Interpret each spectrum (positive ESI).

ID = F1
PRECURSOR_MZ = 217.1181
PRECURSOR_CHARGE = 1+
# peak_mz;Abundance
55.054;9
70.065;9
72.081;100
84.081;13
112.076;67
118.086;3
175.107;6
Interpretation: Main product ions: 112.076 C6H10NO+, 84.081 C5H10N+, 72.081 C4H10N+. Ion formula C9H17N2O4+; adduct and structure open. Likely class: Carboxylic acids and derivatives. Retention time: 75 s.

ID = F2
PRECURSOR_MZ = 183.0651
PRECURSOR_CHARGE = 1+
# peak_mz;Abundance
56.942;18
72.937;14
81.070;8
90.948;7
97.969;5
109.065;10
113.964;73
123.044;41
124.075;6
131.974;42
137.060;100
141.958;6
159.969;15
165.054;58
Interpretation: Assigned ions: 165.054 C9H9O3+, 137.060 C8H9O2+, 123.044 C7H7O2+. Likely formula C9H10O4 ([M+H]+, ion C9H11O4+). Retention time: 120 s.
Possible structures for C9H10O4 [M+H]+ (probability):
3,5-Dihydroxyphenylpropionoic acid, O=C(O)CCc1cc(O)cc(O)c1: 0.49
Dictyofuran A, Cc1cc2c(o1)CC(O)C(O)C2=O: 0.04
not listed: 0.47

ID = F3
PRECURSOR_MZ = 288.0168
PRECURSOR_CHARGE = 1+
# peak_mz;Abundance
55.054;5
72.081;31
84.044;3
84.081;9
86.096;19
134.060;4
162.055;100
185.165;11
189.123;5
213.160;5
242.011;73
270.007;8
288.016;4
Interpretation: Likely formula C10H9NO7S ([M+H]+, ion C10H10NO7S+). Retention time: 176 s.
Possible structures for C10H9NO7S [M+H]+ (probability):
O=C(O)CC1C(=O)Nc2ccc(OS(=O)(=O)O)cc21 (in silico): 0.14
not listed: 0.86

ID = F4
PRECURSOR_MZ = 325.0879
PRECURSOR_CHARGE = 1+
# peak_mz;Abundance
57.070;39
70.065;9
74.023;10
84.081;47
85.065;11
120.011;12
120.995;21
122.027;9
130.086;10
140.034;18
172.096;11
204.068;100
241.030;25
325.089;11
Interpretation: Main product ions: 241.030 C6H13N2O4S2+, 204.068 C8H14NO3S+, 140.034 C6H6NO3+, 120.995 C3H5O3S+, 84.081 C5H10N+, 57.070 C4H9+. Likely formula C11H20N2O5S2 ([M+H]+, ion C11H21N2O5S2+). Likely class: Carboxylic acids and derivatives. Retention time: 183 s.
Possible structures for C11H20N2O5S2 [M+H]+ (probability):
CCCCC(=O)NC(CSSCC(N)C(=O)O)C(=O)O (in silico): 0.21
not listed: 0.79

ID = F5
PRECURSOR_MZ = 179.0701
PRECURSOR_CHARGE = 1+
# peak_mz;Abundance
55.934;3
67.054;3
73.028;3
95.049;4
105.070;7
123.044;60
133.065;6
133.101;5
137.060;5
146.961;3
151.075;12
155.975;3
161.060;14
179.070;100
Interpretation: Fragment formulas: 161.060 C10H9O2+, 151.075 C9H11O2+, 137.060 C8H9O2+, 133.065 C9H9O+, 123.044 C7H7O2+, 105.070 C8H9+. Ion formula C10H11O3+; adduct and structure open. Retention time: 188 s.

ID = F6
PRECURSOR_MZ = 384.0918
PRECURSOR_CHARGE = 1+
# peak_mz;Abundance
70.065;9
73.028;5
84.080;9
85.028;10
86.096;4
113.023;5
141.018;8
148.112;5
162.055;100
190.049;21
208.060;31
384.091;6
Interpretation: Fragments: 208.060 C10H10NO4+, 190.049 C10H8NO3+, 162.055 C9H8NO2+, 85.028 C4H5O2+, 84.080 C5H10N+, 70.065 C4H8N+. Ion formula C16H18NO10+; adduct and structure open. Likely class: Organooxygen compounds. Retention time: 193 s.

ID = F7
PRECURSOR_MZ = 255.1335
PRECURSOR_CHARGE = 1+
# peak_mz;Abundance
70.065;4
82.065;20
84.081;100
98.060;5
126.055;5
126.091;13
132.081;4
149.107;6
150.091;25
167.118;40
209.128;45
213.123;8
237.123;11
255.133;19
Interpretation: Fragments: 209.128 C11H17N2O2+, 167.118 C9H15N2O+, 150.091 C9H12NO+, 84.081 C5H10N+. Ion formula C12H19N2O4+; adduct and structure open. Likely class: Carboxylic acids and derivatives. May be an in-source fragment. Retention time: 194 s.

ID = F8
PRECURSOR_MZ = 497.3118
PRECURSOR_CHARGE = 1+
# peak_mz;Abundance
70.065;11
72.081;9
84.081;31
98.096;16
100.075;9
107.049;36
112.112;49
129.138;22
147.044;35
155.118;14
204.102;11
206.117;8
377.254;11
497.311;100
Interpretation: Fragments: 112.112 C7H14N+, 107.049 C7H7O+. Likely formula C28H40N4O4 ([M+H]+, ion C28H41N4O4+). Retention time: 199 s.
Possible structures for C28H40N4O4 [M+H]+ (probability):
O=C1CC(c2ccc(O)cc2)NCCCNCCCCN(C(=O)CCc2ccc(O)cc2)CCCN1 (in silico): 0.20
not listed: 0.80

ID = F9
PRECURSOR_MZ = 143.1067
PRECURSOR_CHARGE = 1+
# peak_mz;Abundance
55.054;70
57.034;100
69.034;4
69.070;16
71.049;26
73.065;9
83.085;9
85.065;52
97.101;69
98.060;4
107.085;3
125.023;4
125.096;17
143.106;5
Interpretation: Peaks explained: 97.101 C7H13+, 85.065 C5H9O+, 57.034 C3H5O+, 55.054 C4H7+. Ion formula C8H15O2+; adduct and structure open. Retention time: 206 s.
Possible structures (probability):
5,6-dihydroxyoctan-3-one, CCC(=O)CC(O)C(O)CC as [M+H-H2O]+: 0.21
3,6-Octanedione, CCC(=O)CCC(=O)CC as [M+H]+: 0.10
2-methyl-5-oxoheptanal, CCC(=O)CCC(C)C=O as [M+H]+: 0.04
not listed: 0.65

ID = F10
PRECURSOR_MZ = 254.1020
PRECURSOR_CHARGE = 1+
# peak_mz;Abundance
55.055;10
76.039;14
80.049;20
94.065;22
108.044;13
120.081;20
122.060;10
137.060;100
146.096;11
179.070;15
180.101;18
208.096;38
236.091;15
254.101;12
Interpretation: Fragments: 208.096 C11H14NO3+, 137.060 C8H9O2+, 120.081 C8H10N+, 94.065 C6H8N+. Likely formula C12H15NO5 ([M+H]+, ion C12H16NO5+). Retention time: 214 s.

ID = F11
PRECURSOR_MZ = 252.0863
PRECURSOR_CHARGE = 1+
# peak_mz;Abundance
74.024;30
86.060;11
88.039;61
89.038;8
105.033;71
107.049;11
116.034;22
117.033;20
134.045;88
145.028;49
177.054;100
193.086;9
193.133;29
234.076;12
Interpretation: Fragment formulas: 177.054 C10H9O3+, 134.045 C4H8NO4+, 105.033 C7H5O+, 88.039 C3H6NO2+. Likely formula C12H13NO5 ([M+H]+, ion C12H14NO5+). Retention time: 225 s.
Possible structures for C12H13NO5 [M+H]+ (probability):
N-feruloylglycine, COc1cc(C=CC(=O)NCC(=O)O)ccc1O: 0.21
Phenylacetylaspartic acid, O=C(O)CC(NC(=O)Cc1ccccc1)C(=O)O: 0.14
COc1cc(C=CC(=O)O)ccc1OC(=O)CN (in silico): 0.04
not listed: 0.61

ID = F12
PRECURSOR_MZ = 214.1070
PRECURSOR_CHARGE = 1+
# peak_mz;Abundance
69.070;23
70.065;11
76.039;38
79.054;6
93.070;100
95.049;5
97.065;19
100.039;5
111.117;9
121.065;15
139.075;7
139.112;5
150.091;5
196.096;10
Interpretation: Fragments: 97.065 C6H9O+, 93.070 C7H9+, 76.039 C2H6NO2+, 69.070 C5H9+. Likely formula C10H15NO4 ([M+H]+, ion C10H16NO4+). Retention time: 234 s.

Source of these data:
Sample origin: Mus musculus
Mass spectrometer: Q Exactive
Material: feces
Extract: 70% methanol
Genotype: heterozygous Baat knockout
Project: BAAT knockout mouse metabolome
Tags: Mouse, bile acid, BAAT
Repository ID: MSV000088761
